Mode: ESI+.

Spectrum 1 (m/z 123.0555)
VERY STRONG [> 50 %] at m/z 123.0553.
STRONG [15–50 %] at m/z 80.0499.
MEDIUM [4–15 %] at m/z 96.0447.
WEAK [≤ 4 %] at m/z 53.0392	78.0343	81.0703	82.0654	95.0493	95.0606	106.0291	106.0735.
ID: C6H6N2O, seen as [M+H]+. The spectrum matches Nicotinamide, NC(=O)c1cccnc1 (MSI level 2). The isomer Isonicotinamide (NC(=O)c1ccncc1) fits about as well. RT 1154 s.

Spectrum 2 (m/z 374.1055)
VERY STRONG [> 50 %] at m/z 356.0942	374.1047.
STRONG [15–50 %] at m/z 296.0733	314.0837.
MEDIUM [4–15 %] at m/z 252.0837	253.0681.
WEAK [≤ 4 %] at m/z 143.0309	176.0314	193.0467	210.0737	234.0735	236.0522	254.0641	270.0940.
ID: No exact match. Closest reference: N-acetylneuraminate, CC(=O)NC1C(O)CC(O)(C(=O)O)OC1C(O)C(O)CO ([M+Na]+ 332.0952), shifted by +42.0106 (+C2H2O). So [M+Na]+ of C13H21NO10. Most simply an acetyl group added, position undetermined. The link is tentative. RT 1153 s.

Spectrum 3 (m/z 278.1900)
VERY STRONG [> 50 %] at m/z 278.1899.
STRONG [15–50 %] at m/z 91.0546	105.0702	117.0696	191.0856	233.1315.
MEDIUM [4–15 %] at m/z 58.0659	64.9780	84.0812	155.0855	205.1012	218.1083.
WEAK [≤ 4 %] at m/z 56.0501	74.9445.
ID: Main product ions: 233.1315 C18H17+, 105.0702 C8H9+, 91.0546 C7H7+. Ion formula C20H24N+; adduct and structure open. RT 1177 s.

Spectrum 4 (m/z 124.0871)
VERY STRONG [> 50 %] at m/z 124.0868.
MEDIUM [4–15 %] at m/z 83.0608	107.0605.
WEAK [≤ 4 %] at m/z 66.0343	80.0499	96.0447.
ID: Ion formula C6H10N3+; adduct and structure open. Possibly formed in the source. RT 1164 s.

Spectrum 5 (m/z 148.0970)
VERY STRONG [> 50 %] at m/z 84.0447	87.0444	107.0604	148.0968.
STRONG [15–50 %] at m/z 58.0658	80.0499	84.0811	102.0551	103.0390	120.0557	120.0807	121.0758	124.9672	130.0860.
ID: Fragments: 130.0860 C6H12NO2+, 87.0444 C4H7O2+, 84.0811 C5H10N+, 84.0447 C4H6NO+, 80.0499 C5H6N+, 58.0658 C3H8N+. Ion formula C6H14NO3+; adduct and structure open. RT 1160 s.

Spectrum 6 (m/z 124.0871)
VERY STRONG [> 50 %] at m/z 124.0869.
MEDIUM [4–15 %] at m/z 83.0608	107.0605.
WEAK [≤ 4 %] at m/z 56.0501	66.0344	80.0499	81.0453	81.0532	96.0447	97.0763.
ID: Ion formula C6H10N3+; adduct and structure open. Possibly formed in the source. RT 1176 s.

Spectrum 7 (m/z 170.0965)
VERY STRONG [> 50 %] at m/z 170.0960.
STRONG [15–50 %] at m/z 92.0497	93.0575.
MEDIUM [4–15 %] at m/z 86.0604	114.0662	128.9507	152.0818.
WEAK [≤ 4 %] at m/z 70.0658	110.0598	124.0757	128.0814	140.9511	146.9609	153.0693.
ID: Fragments: 92.0497 C6H6N+, 70.0658 C4H8N+. Ion formula C12H12N+; adduct and structure open. Likely class: Benzene and substituted derivatives. RT 1170 s.

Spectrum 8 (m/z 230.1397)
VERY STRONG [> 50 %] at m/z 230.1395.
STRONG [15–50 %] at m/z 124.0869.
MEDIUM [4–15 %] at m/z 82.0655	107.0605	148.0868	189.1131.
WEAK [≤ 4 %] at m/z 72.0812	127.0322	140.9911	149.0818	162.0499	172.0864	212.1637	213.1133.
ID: Main product ions: 189.1131 C10H13N4+, 149.0818 C7H9N4+, 148.0868 C8H10N3+, 124.0869 C6H10N3+, 107.0605 C6H7N2+, 82.0655 C5H8N+. Ion formula C12H16N5+; adduct and structure open. Likely class: Diazines. RT 1150 s.

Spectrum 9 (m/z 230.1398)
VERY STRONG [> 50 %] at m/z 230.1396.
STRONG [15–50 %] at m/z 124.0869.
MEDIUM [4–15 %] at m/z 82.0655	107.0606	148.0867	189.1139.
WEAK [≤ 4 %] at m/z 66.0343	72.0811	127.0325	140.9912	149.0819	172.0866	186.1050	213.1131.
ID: Ion formula C12H16N5+; adduct and structure open. Likely class: Diazines. RT 1172 s.

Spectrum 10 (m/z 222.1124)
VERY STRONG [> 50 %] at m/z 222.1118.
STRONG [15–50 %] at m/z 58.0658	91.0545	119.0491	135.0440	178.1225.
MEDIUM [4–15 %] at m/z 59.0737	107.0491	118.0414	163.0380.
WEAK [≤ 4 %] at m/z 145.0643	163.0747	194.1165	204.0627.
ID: Fragment formulas: 178.1225 C11H16NO+, 163.0380 C9H7O3+, 135.0440 C8H7O2+, 119.0491 C8H7O+, 91.0545 C7H7+, 58.0658 C3H8N+. Ion formula C12H16NO3+; adduct and structure open. RT 1154 s.

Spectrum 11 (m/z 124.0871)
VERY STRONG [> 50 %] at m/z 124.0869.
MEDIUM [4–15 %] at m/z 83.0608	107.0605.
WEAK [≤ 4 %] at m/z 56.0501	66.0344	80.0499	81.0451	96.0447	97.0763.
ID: Ion formula C6H10N3+; adduct and structure open. Possibly formed in the source. May be an in-source fragment of scan 8. RT 1153 s.

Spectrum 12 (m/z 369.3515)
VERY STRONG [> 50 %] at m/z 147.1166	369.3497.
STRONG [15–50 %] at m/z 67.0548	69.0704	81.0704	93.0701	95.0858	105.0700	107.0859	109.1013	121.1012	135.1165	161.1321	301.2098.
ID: Ion formula C27H45+; adduct and structure open. RT 1168 s.

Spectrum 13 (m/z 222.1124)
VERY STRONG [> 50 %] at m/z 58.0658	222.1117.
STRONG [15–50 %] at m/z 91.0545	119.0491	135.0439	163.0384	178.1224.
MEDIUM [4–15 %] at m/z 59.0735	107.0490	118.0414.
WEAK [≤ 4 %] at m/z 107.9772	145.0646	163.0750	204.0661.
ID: Fragment formulas: 119.0491 C8H7O+, 58.0658 C3H8N+. Ion formula C12H16NO3+; adduct and structure open. RT 1165 s.

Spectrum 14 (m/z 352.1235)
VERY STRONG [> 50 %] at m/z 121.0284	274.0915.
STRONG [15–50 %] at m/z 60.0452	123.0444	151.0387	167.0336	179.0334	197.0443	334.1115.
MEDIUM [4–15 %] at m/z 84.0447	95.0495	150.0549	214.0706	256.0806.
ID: Assigned ions: 274.0915 C11H16NO7+, 167.0336 C8H7O4+, 121.0284 C7H5O2+. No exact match. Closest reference: Aceneuramic acid, CC(=O)NC(C(O)CC(=O)C(=O)O)C(O)C(O)C(O)CO ([M+H]+ 310.1133), shifted by +42.0106 (+C2H2O). Ion C13H22NO10+, neutral C13H21NO10. RT 1150 s.

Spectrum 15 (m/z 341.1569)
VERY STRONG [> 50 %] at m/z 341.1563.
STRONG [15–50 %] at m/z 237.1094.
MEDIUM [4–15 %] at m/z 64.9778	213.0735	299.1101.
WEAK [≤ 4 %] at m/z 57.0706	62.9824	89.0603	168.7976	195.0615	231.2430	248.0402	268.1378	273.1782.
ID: Likely formula C15H26O7 ([M+Na]+, ion C15H26NaO7+). RT 1177 s.
Possible structures for C15H26O7 [M+Na]+ (probability): CC(O)CC(=O)OC(C)CC(=O)OC(C)CC(=O)OC(C)C (in silico): 8%; tripropyl 2-hydroxypropane-1,2,3-tricarboxylate, CCCOC(=O)CC(O)(CC(=O)OCCC)C(=O)OCCC: 3%; other: 89%

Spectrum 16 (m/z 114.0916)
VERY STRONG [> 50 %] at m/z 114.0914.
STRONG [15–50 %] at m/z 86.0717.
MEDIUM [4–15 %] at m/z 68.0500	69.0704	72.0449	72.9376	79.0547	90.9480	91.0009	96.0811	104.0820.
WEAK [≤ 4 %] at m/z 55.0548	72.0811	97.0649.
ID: Ion formula C6H12NO+; adduct and structure open. RT 1158 s.
Possible structures (probability): 1-imino-4-methylpentan-2-one, CC(C)CC(=O)C=N as [M+H]+: 7%; Caprolactam, OC1=NCCCCC1 as [M+H]+: 6%; Aminocaproic acid, NCCCCCC(=O)O as [M+H-H2O]+: 3%; other: 84%

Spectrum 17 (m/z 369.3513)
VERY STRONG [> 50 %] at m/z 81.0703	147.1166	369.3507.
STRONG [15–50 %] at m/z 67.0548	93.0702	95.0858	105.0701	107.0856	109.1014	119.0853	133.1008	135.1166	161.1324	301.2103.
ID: Main product ions: 147.1166 C11H15+, 109.1014 C8H13+, 95.0858 C7H11+, 81.0703 C6H9+. Ion formula C27H45+; adduct and structure open. RT 1158 s.

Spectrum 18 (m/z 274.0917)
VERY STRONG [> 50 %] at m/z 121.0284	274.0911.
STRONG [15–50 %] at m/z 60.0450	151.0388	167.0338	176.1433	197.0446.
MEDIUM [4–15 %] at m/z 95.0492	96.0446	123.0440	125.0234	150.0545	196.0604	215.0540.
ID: Ion formula C11H16NO7+; adduct and structure open. RT 1172 s.

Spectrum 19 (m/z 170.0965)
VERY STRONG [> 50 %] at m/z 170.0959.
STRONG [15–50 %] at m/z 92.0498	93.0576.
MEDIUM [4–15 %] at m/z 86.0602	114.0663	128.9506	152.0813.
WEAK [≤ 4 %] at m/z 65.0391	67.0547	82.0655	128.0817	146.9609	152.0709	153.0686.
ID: Fragments: 92.0498 C6H6N+, 82.0655 C5H8N+, 67.0547 C5H7+, 65.0391 C5H5+. Ion formula C12H12N+; adduct and structure open. Likely class: Benzene and substituted derivatives. RT 1159 s.

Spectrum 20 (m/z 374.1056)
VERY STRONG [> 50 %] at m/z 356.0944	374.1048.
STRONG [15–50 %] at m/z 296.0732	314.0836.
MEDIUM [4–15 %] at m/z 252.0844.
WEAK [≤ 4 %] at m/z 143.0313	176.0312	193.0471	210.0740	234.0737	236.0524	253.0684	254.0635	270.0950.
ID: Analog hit: N-acetylneuraminate | CC(=O)NC1C(O)CC(O)(C(=O)O)OC1C(O)C(O)CO | [M+Na]+ | delta +42.0106 | +C2H2O. That gives C13H21NO10 ([M+Na]+). Most simply an acetyl group added, position undetermined. Treat the relationship as a lead only. RT 1175 s.

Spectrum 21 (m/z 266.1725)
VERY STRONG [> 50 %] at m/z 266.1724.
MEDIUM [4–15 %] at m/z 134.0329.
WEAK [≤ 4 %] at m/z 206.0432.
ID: Ion formula C13H25NNaO3+; adduct and structure open. This ion alone may not settle the call. RT 1151 s.

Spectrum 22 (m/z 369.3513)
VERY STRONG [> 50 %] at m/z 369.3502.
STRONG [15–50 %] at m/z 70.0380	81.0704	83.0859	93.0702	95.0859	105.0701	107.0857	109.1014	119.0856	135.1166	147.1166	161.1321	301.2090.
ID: Assigned ions: 161.1321 C12H17+, 147.1166 C11H15+, 135.1166 C10H15+, 109.1014 C8H13+, 95.0859 C7H11+, 81.0704 C6H9+. Ion formula C27H45+; adduct and structure open. RT 1179 s.
Possible structures (probability): Cholestan-3-One, CC(C)CCCC(C)C1CCC2C3CCC4CC(=O)CCC4(C)C3CCC12C as [M+H-H2O]+: 18%; 5-beta-cholestan-3-beta,6-beta-diol, CC(C)CCCC(C)C1CCC2C3CC(O)C4CC(O)CCC4(C)C3CCC12C as [M+H-2H2O]+: 7%; 5beta-cholestane-3alpha,7alpha-diol, CC(C)CCCC(C)C1CCC2C3C(O)CC4CC(O)CCC4(C)C3CCC12C as [M+H-2H2O]+: 6%; 5alpha-Hydroxycholesterol, CC(C)CCCC(C)C1CCC2C3CCC4(O)CC(O)CCC4(C)C3CCC12C as [M+H-2H2O]+: 6%; CC(C)CCCC(C)C1CCC2C3CCC4CC(O)CC(O)C4(C)C3CCC12C as [M+H-2H2O]+: 5%; other: 58%

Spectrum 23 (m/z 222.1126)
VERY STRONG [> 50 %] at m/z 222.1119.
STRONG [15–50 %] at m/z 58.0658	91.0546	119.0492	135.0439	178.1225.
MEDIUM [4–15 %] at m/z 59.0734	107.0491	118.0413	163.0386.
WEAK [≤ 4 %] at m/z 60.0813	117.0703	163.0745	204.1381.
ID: Fragment formulas: 178.1225 C11H16NO+, 119.0492 C8H7O+, 91.0546 C7H7+, 58.0658 C3H8N+. Ion formula C12H16NO3+; adduct and structure open. RT 1176 s.

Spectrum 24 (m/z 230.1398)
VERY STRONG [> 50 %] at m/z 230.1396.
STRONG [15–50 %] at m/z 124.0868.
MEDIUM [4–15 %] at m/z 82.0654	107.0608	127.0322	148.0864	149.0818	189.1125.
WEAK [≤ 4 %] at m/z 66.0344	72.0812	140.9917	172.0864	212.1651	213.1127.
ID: Fragments: 189.1125 C10H13N4+, 149.0818 C7H9N4+, 148.0864 C8H10N3+, 124.0868 C6H10N3+, 107.0608 C6H7N2+, 82.0654 C5H8N+. Ion formula C12H16N5+; adduct and structure open. RT 1161 s.

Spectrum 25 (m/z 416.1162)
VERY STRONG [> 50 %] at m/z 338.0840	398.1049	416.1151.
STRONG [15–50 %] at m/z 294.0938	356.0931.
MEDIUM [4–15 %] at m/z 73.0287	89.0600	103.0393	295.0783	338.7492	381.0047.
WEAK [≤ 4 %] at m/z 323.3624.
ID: Fragment formulas: 398.1049 C15H21NNaO10+, 338.0840 C13H17NNaO8+, 295.0783 C12H16NaO7+. Likely formula C15H23NO11 ([M+Na]+, ion C15H23NNaO11+). RT 1156 s.
Possible structures for C15H23NO11 [M+Na]+ (probability): CC(=O)NC1C(O)CC(O)(C(=O)O)OC1C(O)C(COC(C)=O)OC(C)=O: 8%; CC(=O)NC1C(O)CC(O)(C(=O)O)OC1C(OC(C)=O)C(O)COC(C)=O: 8%; other: 84%

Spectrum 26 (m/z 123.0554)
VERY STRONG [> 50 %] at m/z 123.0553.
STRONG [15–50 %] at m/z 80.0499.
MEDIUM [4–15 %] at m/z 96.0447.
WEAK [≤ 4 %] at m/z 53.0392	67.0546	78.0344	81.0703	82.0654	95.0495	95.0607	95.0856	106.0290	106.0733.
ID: Fragments: 106.0290 C6H4NO+, 96.0447 C5H6NO+, 80.0499 C5H6N+. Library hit: Nicotinamide; C6H6N2O; [M+H]+; O=C(N)c1cccnc1. The spectrum does not separate it from Isonicotinamide (NC(=O)c1ccncc1). RT 1165 s.

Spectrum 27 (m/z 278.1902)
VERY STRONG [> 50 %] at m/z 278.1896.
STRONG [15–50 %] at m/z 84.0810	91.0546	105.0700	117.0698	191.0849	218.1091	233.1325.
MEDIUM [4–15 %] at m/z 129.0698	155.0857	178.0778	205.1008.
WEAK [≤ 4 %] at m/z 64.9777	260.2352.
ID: Ion formula C20H24N+; adduct and structure open. RT 1157 s.

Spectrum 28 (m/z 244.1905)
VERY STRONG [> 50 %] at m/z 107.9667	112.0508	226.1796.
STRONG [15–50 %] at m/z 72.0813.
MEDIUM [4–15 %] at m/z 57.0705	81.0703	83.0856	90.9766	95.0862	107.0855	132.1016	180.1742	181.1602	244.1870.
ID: Ion formula C13H26NO3+; adduct and structure open. RT 1171 s.

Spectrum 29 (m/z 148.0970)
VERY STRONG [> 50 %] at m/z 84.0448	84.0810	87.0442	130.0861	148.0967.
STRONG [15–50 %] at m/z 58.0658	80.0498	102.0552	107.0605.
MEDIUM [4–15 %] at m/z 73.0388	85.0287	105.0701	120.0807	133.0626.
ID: Peaks explained: 130.0861 C6H12NO2+, 87.0442 C4H7O2+, 84.0810 C5H10N+, 84.0448 C4H6NO+, 80.0498 C5H6N+, 58.0658 C3H8N+. Ion formula C6H14NO3+; adduct and structure open. RT 1173 s.

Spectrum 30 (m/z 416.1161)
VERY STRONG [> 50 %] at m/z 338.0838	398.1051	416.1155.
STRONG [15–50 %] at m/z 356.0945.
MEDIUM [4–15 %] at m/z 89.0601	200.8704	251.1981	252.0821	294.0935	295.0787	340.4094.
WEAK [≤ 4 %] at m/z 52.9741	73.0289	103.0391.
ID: Main product ions: 398.1051 C15H21NNaO10+, 356.0945 C13H19NNaO9+, 338.0838 C13H17NNaO8+, 295.0787 C12H16NaO7+. Likely formula C15H23NO11 ([M+Na]+, ion C15H23NNaO11+). RT 1168 s.
Possible structures for C15H23NO11 [M+Na]+ (probability): CC(=O)NC1C(O)CC(O)(C(=O)O)OC1C(O)C(COC(C)=O)OC(C)=O: 8%; CC(=O)NC1C(O)CC(O)(C(=O)O)OC1C(OC(C)=O)C(O)COC(C)=O: 8%; other: 84%

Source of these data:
Acquired on: Q Exactive Plus
Run type: blank
Title: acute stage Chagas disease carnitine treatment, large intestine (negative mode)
